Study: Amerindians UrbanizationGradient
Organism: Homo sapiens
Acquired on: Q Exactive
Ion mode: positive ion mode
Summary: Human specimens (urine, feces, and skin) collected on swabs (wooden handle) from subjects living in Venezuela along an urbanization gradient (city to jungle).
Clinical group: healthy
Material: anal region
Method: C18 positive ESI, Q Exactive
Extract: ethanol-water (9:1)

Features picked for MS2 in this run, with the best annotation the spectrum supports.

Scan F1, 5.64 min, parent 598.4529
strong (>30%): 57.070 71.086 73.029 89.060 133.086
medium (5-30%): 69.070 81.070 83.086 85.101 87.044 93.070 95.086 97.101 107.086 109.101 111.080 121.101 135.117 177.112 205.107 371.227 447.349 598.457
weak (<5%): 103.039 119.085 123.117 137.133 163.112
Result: Ion C30H64NO10+, likely [M+NH4]+ of C30H60O10; structure open. Estimated probability 0.98.
Possible structures for C30H60O10 [M+NH4]+ (probability): CCCCCCCCCCCCCC(=O)OCCOCCOCCOCCOCCOCCOCCOCCO, p=47% | not listed, p=53%
Assigned peaks: 598.457 precursor | 371.227 C16H35O9+ | 205.107 C9H17O5+ | 177.112 C8H17O4+ | 163.112 C11H15O+ | 137.133 C10H17+ | 135.117 C10H15+ | 123.117 C9H15+ | 119.085 C9H11+ | 111.080 C7H11O+ | 109.101 C8H13+ | 107.086 C8H11+ | 103.039 C4H7O3+ | 97.101 C7H13+ | 95.086 C7H11+ | 93.070 C7H9+ | 89.060 C4H9O2+ | 87.044 C4H7O2+ | 85.101 C6H13+ | 83.086 C6H11+ | 81.070 C6H9+ | 73.029 C3H5O2+ | 71.086 C5H11+ | 69.070 C5H9+ | 57.070 C4H9+

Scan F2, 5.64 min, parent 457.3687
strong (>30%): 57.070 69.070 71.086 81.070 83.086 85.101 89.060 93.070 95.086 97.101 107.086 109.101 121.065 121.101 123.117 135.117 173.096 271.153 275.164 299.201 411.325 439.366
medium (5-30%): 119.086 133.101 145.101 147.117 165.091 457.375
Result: The ion is C30H49O3+. Estimated probability 1.00.
Assigned peaks: 411.325 C28H43O2+ (C2H6O lost) | 299.201 C20H27O2+ (C10H22O lost) | 275.164 C17H23O3+ (C13H26 lost) | 173.096 C12H13O+ | 165.091 C10H13O2+ | 147.117 C11H15+ | 145.101 C11H13+ | 135.117 C10H15+ | 123.117 C9H15+ | 121.065 C8H9O+ | 119.086 C9H11+ | 109.101 C8H13+ | 107.086 C8H11+ | 97.101 C7H13+ | 95.086 C7H11+ | 93.070 C7H9+ | 85.101 C6H13+ | 83.086 C6H11+ | 81.070 C6H9+ | 71.086 C5H11+ | 69.070 C5H9+ | 57.070 C4H9+

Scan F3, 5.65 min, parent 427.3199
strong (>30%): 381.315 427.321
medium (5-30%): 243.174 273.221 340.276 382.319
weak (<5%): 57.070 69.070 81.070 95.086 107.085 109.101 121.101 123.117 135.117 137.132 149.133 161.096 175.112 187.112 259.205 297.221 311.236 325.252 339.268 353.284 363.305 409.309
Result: The ion is C28H43O3+. Estimated probability 0.99.
Assigned peaks: 427.321 precursor | 409.309 C28H41O2+ (H2O lost) | 381.315 C27H41O+ (CH2O2 lost) | 353.284 C25H37O+ (C3H6O2 lost) | 340.276 C24H36O+• | 339.268 C24H35O+ (C4H8O2 lost) | 273.221 C19H29O+ (C9H14O2 lost) | 243.174 C17H23O+ (C11H20O2 lost) | 175.112 C12H15O+ | 135.117 C10H15+ | 109.101 C8H13+ | 95.086 C7H11+

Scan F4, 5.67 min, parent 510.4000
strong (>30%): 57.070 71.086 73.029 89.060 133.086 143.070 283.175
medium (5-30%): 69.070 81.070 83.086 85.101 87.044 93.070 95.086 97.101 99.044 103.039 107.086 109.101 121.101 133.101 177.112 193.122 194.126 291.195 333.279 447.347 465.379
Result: Ion C26H56NO8+, likely [M+NH4]+ of C26H52O8; structure open. Estimated probability 0.90.
Possible structures for C26H52O8 [M+NH4]+ (probability): CCCCCCCCCCCCCC(=O)OCCOCCOCCOCCOCCOCCO, p=35% | CCCCCCCCCCCCCOCCOCCOCCOCCOCCOCCC(=O)O, p=6% | not listed, p=59%
Assigned peaks: 465.379 C25H53O7+ (CH3NO lost) | 283.175 C12H27O7+ | 193.122 C12H17O2+ | 177.112 C8H17O4+ | 143.070 C7H11O3+ | 109.101 C8H13+ | 107.086 C8H11+ | 103.039 C4H7O3+ | 99.044 C5H7O2+ | 97.101 C7H13+ | 95.086 C7H11+ | 93.070 C7H9+ | 89.060 C4H9O2+ | 87.044 C4H7O2+ | 85.101 C6H13+ | 83.086 C6H11+ | 81.070 C6H9+ | 73.029 C3H5O2+ | 71.086 C5H11+ | 69.070 C5H9+ | 57.070 C4H9+

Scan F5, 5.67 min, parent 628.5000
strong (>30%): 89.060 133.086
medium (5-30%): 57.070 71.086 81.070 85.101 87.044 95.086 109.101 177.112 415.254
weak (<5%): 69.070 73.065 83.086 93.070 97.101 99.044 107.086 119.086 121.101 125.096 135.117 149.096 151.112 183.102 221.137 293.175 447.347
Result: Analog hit: Polidocanol | CCCCCCCCCCCCOCCOCCOCCOCCOCCOCCOCCOCCOCCO | [M+NH4]+ | delta +28.0313 | +C2H4. Ion C32H70NO10+, neutral C32H66O10. The link is tentative.
Assigned peaks: 415.254 C18H39O10+ | 221.137 C10H21O5+ | 177.112 C8H17O4+ | 97.101 C7H13+ | 89.060 C4H9O2+ | 87.044 C4H7O2+ | 85.101 C6H13+ | 83.086 C6H11+ | 73.065 C4H9O+ | 71.086 C5H11+ | 69.070 C5H9+ | 57.070 C4H9+

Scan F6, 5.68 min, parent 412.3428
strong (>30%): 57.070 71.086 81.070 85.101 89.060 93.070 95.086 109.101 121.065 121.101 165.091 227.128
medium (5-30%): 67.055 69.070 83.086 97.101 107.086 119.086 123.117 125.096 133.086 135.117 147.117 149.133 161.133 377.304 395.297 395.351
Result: Ion C24H46NO4+, likely [M+NH4]+ of C24H42O4; structure open. Estimated probability 0.99.
Assigned peaks: 377.304 C24H41O3+ (H2O + NH3 lost) | 227.128 C12H19O4+ (C12H27N lost) | 165.091 C10H13O2+ | 161.133 C12H17+ | 149.133 C11H17+ | 147.117 C11H15+ | 135.117 C10H15+ | 123.117 C9H15+ | 121.065 C8H9O+ | 119.086 C9H11+ | 109.101 C8H13+ | 107.086 C8H11+ | 97.101 C7H13+ | 95.086 C7H11+ | 93.070 C7H9+ | 85.101 C6H13+ | 83.086 C6H11+ | 81.070 C6H9+ | 71.086 C5H11+ | 69.070 C5H9+ | 67.055 C5H7+ | 57.070 C4H9+

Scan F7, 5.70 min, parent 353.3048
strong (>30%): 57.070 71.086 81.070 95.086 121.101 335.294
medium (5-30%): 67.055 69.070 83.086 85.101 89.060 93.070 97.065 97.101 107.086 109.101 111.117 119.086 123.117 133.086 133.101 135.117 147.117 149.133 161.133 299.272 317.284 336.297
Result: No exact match. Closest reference: 8-hydroxy-8-(3-octyloxiran-2-yl)octanoic acid, CCCCCCCCC1OC1C(O)CCCCCCC(=O)O ([M+H-H2O]+ 297.2424), shifted by +56.0626 (+C4H8). That gives C22H41O3+. Suggests C4H8 more (longer chain). Treat the relationship as a lead only.
Assigned peaks: 335.294 C22H39O2+ (H2O lost) | 317.284 C22H37O+ (2 H2O lost) | 299.272 C22H35+ (3 H2O lost) | 161.133 C12H17+ (C10H24O3 lost) | 149.133 C11H17+ | 147.117 C11H15+ | 135.117 C10H15+ | 123.117 C9H15+ | 119.086 C9H11+ | 111.117 C8H15+ | 109.101 C8H13+ | 107.086 C8H11+ | 97.101 C7H13+ | 97.065 C6H9O+ | 95.086 C7H11+ | 93.070 C7H9+ | 85.101 C6H13+ | 83.086 C6H11+ | 81.070 C6H9+ | 71.086 C5H11+ | 69.070 C5H9+ | 67.055 C5H7+ | 57.070 C4H9+

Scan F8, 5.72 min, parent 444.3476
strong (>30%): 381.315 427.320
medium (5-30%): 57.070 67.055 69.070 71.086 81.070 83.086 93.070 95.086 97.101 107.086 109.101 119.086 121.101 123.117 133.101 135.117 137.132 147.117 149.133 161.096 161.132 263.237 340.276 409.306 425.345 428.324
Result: Ion formula probably C28H46NO3+. This ion alone may not settle the call. Estimated probability 0.69.
Assigned peaks: 427.320 C28H43O3+ (NH3 lost) | 381.315 C27H41O+ (CH5NO2 lost) | 340.276 C24H36O+• | 263.237 C18H31O+ (C10H15NO2 lost) | 161.132 C12H17+ | 161.096 C11H13O+ | 149.133 C11H17+ | 147.117 C11H15+ | 137.132 C10H17+ | 135.117 C10H15+ | 123.117 C9H15+ | 119.086 C9H11+ | 109.101 C8H13+ | 107.086 C8H11+ | 97.101 C7H13+ | 95.086 C7H11+ | 93.070 C7H9+ | 83.086 C6H11+ | 81.070 C6H9+ | 71.086 C5H11+ | 69.070 C5H9+ | 67.055 C5H7+ | 57.070 C4H9+

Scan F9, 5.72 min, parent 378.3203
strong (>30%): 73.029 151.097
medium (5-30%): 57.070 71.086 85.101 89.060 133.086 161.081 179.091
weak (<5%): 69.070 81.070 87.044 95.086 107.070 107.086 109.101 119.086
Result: Ion C20H44NO5+, likely [M+NH4]+ of C20H40O5; structure open. Estimated probability 0.96.
Possible structures for C20H40O5 [M+NH4]+ (probability): CCCCCCCCCCCCCOCCOCCOCCOC=O (in silico), p=17% | not listed, p=83%
Assigned peaks: 179.091 C7H15O5+ (C13H29N lost) | 161.081 C7H13O4+ | 151.097 C6H15O4+ | 107.070 C4H11O3+ | 95.086 C7H11+ | 87.044 C4H7O2+ | 85.101 C6H13+ | 73.029 C3H5O2+ | 71.086 C5H11+ | 57.070 C4H9+

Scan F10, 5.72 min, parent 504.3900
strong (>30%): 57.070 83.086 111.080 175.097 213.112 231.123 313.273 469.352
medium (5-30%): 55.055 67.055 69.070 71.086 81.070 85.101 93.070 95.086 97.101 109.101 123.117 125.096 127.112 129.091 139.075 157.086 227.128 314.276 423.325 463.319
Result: Ion C27H54NO7+, likely [M+NH4]+ of C27H50O7; structure open. Estimated probability 1.00.
Assigned peaks: 469.352 C27H49O6+ (H2O + NH3 lost) | 313.273 C19H37O3+ (C8H17NO4 lost) | 231.123 C11H19O5+ | 227.128 C12H19O4+ | 213.112 C11H17O4+ | 175.097 C8H15O4+ | 157.086 C8H13O3+ | 139.075 C8H11O2+ | 129.091 C7H13O2+ | 127.112 C8H15O+ | 123.117 C9H15+ | 111.080 C7H11O+ | 109.101 C8H13+ | 97.101 C7H13+ | 95.086 C7H11+ | 93.070 C7H9+ | 85.101 C6H13+ | 83.086 C6H11+ | 81.070 C6H9+ | 71.086 C5H11+ | 69.070 C5H9+ | 67.055 C5H7+ | 57.070 C4H9+ | 55.055 C4H7+

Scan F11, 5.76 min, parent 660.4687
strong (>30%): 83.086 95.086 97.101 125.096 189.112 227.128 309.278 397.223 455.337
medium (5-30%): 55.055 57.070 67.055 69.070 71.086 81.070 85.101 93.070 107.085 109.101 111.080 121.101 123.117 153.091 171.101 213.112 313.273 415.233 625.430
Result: Ion C35H66NO10+, likely [M+NH4]+ of C35H62O10; structure open. Estimated probability 0.95.
Assigned peaks: 625.430 C35H61O9+ (H2O + NH3 lost) | 455.337 C26H47O6+ | 415.233 C21H35O8+ | 313.273 C19H37O3+ | 309.278 C20H37O2+ | 227.128 C12H19O4+ | 213.112 C11H17O4+ | 189.112 C9H17O4+ | 171.101 C9H15O3+ | 153.091 C9H13O2+ | 123.117 C9H15+ | 111.080 C7H11O+ | 109.101 C8H13+ | 107.085 C8H11+ | 97.101 C7H13+ | 95.086 C7H11+ | 93.070 C7H9+ | 85.101 C6H13+ | 83.086 C6H11+ | 81.070 C6H9+ | 71.086 C5H11+ | 69.070 C5H9+ | 67.055 C5H7+ | 57.070 C4H9+ | 55.055 C4H7+

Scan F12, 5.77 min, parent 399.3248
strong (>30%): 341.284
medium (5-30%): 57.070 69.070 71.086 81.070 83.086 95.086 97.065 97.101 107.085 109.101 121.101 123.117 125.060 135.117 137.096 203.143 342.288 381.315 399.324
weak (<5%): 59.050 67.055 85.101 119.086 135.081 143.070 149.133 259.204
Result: The ion is C27H43O2+. Estimated probability 1.00.
Assigned peaks: 399.324 precursor | 381.315 C27H41O+ (H2O lost) | 341.284 C24H37O+ (C3H6O lost) | 203.143 C14H19O+ (C13H24O lost) | 137.096 C9H13O+ | 135.117 C10H15+ | 135.081 C9H11O+ | 125.060 C7H9O2+ | 123.117 C9H15+ | 109.101 C8H13+ | 107.085 C8H11+ | 97.101 C7H13+ | 97.065 C6H9O+ | 95.086 C7H11+ | 83.086 C6H11+ | 81.070 C6H9+ | 71.086 C5H11+ | 69.070 C5H9+ | 67.055 C5H7+ | 59.050 C3H7O+ | 57.070 C4H9+

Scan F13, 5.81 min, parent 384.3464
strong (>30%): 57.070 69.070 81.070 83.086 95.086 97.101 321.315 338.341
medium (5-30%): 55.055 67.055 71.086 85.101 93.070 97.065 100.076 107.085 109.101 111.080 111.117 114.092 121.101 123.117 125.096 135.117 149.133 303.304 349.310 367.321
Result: The ion is C23H46NO3+. Estimated probability 1.00.
Assigned peaks: 367.321 C23H43O3+ (NH3 lost) | 349.310 C23H41O2+ (H2O + NH3 lost) | 338.341 C22H44NO+ (CH2O2 lost) | 321.315 C22H41O+ (CH5NO2 lost) | 303.304 C22H39+ (CH7NO3 lost) | 149.133 C11H17+ | 135.117 C10H15+ | 123.117 C9H15+ | 114.092 C6H12NO+ | 111.117 C8H15+ | 111.080 C7H11O+ | 109.101 C8H13+ | 107.085 C8H11+ | 100.076 C5H10NO+ | 97.101 C7H13+ | 97.065 C6H9O+ | 95.086 C7H11+ | 93.070 C7H9+ | 85.101 C6H13+ | 83.086 C6H11+ | 81.070 C6H9+ | 71.086 C5H11+ | 69.070 C5H9+ | 67.055 C5H7+ | 57.070 C4H9+ | 55.055 C4H7+

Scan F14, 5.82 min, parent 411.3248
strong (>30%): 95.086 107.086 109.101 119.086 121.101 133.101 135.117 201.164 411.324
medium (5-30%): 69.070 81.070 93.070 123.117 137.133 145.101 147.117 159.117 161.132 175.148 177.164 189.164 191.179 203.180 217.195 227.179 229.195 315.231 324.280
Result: The ion is C28H43O2+. Estimated probability 1.00.
Assigned peaks: 411.324 precursor | 324.280 C24H36+• | 315.231 C21H31O2+ (C7H12 lost) | 229.195 C17H25+ (C11H18O2 lost) | 227.179 C17H23+ (C11H20O2 lost) | 217.195 C16H25+ (C12H18O2 lost) | 203.180 C15H23+ | 201.164 C15H21+ | 191.179 C14H23+ | 189.164 C14H21+ | 177.164 C13H21+ | 175.148 C13H19+ | 161.132 C12H17+ | 159.117 C12H15+ | 147.117 C11H15+ | 145.101 C11H13+ | 137.133 C10H17+ | 135.117 C10H15+ | 123.117 C9H15+ | 119.086 C9H11+ | 109.101 C8H13+ | 107.086 C8H11+ | 95.086 C7H11+ | 93.070 C7H9+ | 81.070 C6H9+ | 69.070 C5H9+

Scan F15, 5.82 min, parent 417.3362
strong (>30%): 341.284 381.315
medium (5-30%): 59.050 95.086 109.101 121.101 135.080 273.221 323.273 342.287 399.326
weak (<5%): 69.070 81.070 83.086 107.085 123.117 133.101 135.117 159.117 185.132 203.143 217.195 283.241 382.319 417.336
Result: The ion is C27H45O3+. Estimated probability 1.00.
Assigned peaks: 417.336 precursor | 399.326 C27H43O2+ (H2O lost) | 381.315 C27H41O+ (2 H2O lost) | 341.284 C24H37O+ (C3H8O2 lost) | 323.273 C24H35+ (C3H10O3 lost) | 273.221 C19H29O+ (C8H16O2 lost) | 217.195 C16H25+ | 135.117 C10H15+ | 135.080 C9H11O+ | 109.101 C8H13+ | 95.086 C7H11+ | 59.050 C3H7O+

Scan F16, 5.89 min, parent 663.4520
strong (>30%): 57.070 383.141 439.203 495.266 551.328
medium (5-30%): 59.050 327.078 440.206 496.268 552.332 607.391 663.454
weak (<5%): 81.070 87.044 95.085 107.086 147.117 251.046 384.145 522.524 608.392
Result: The ion is C42H64O4P+. Class: Organic phosphoric acids and derivatives. Estimated probability 0.95.
Assigned peaks: 663.454 precursor | 607.391 C38H56O4P+ (C4H8 lost) | 551.328 C34H48O4P+ (C8H16 lost) | 495.266 C30H40O4P+ (C12H24 lost) | 439.203 C26H32O4P+ | 383.141 C22H24O4P+ | 327.078 C18H16O4P+ | 59.050 C3H7O+ | 57.070 C4H9+

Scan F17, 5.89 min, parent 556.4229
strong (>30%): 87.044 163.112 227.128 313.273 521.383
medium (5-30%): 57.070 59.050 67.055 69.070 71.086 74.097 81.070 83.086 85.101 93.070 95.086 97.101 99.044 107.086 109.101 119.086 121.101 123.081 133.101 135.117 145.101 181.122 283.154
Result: Ion C31H58NO7+, likely [M+NH4]+ of C31H54O7; structure open. Estimated probability 0.97.
Assigned peaks: 521.383 C31H53O6+ (H2O + NH3 lost) | 313.273 C19H37O3+ | 283.154 C15H23O5+ | 227.128 C12H19O4+ | 181.122 C11H17O2+ | 163.112 C11H15O+ | 145.101 C11H13+ | 135.117 C10H15+ | 119.086 C9H11+ | 109.101 C8H13+ | 107.086 C8H11+ | 99.044 C5H7O2+ | 97.101 C7H13+ | 95.086 C7H11+ | 93.070 C7H9+ | 87.044 C4H7O2+ | 85.101 C6H13+ | 83.086 C6H11+ | 81.070 C6H9+ | 71.086 C5H11+ | 69.070 C5H9+ | 67.055 C5H7+ | 59.050 C3H7O+ | 57.070 C4H9+

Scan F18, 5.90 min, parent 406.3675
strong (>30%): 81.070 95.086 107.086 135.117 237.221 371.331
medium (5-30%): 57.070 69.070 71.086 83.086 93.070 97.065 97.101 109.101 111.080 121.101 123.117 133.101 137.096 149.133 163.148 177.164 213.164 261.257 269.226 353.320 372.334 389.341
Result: Ion C26H48NO2+, likely [M+NH4]+ of C26H44O2; structure open. Estimated probability 0.94.
Assigned peaks: 389.341 C26H45O2+ (NH3 lost) | 371.331 C26H43O+ (H2O + NH3 lost) | 353.320 C26H41+ (2 H2O + NH3 lost) | 261.257 C19H33+ (C7H15NO2 lost) | 237.221 C16H29O+ (C10H19NO lost) | 213.164 C16H21+ (C10H27NO2 lost) | 177.164 C13H21+ | 163.148 C12H19+ | 149.133 C11H17+ | 137.096 C9H13O+ | 135.117 C10H15+ | 123.117 C9H15+ | 111.080 C7H11O+ | 109.101 C8H13+ | 107.086 C8H11+ | 97.101 C7H13+ | 97.065 C6H9O+ | 95.086 C7H11+ | 93.070 C7H9+ | 83.086 C6H11+ | 81.070 C6H9+ | 71.086 C5H11+ | 69.070 C5H9+ | 57.070 C4H9+

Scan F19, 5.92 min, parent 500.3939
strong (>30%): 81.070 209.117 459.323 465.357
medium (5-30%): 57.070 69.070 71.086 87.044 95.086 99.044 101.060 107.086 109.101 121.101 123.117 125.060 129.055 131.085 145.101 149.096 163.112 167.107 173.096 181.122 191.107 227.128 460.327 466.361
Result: Ion C28H54NO6+, likely [M+NH4]+ of C28H50O6; structure open. Estimated probability 0.92.
Assigned peaks: 465.357 C28H49O5+ (H2O + NH3 lost) | 227.128 C12H19O4+ | 209.117 C12H17O3+ | 191.107 C12H15O2+ | 181.122 C11H17O2+ | 173.096 C12H13O+ | 167.107 C10H15O2+ | 163.112 C11H15O+ | 149.096 C10H13O+ | 145.101 C11H13+ | 131.085 C10H11+ | 129.055 C6H9O3+ | 125.060 C7H9O2+ | 123.117 C9H15+ | 109.101 C8H13+ | 107.086 C8H11+ | 101.060 C5H9O2+ | 99.044 C5H7O2+ | 95.086 C7H11+ | 87.044 C4H7O2+ | 81.070 C6H9+ | 71.086 C5H11+ | 69.070 C5H9+ | 57.070 C4H9+

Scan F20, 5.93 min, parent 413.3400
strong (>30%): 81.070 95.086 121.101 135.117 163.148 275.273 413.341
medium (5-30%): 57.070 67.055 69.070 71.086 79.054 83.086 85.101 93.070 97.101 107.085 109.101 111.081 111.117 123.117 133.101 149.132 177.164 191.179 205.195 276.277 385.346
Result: The ion is C28H45O2+. Estimated probability 0.96.
Assigned peaks: 413.341 precursor | 385.346 C27H45O+ (CO lost) | 275.273 C20H35+ (C8H10O2 lost) | 205.195 C15H25+ | 191.179 C14H23+ | 177.164 C13H21+ | 163.148 C12H19+ | 149.132 C11H17+ | 135.117 C10H15+ | 123.117 C9H15+ | 111.117 C8H15+ | 111.081 C7H11O+ | 109.101 C8H13+ | 107.085 C8H11+ | 97.101 C7H13+ | 95.086 C7H11+ | 93.070 C7H9+ | 85.101 C6H13+ | 83.086 C6H11+ | 81.070 C6H9+ | 79.054 C6H7+ | 71.086 C5H11+ | 69.070 C5H9+ | 67.055 C5H7+ | 57.070 C4H9+
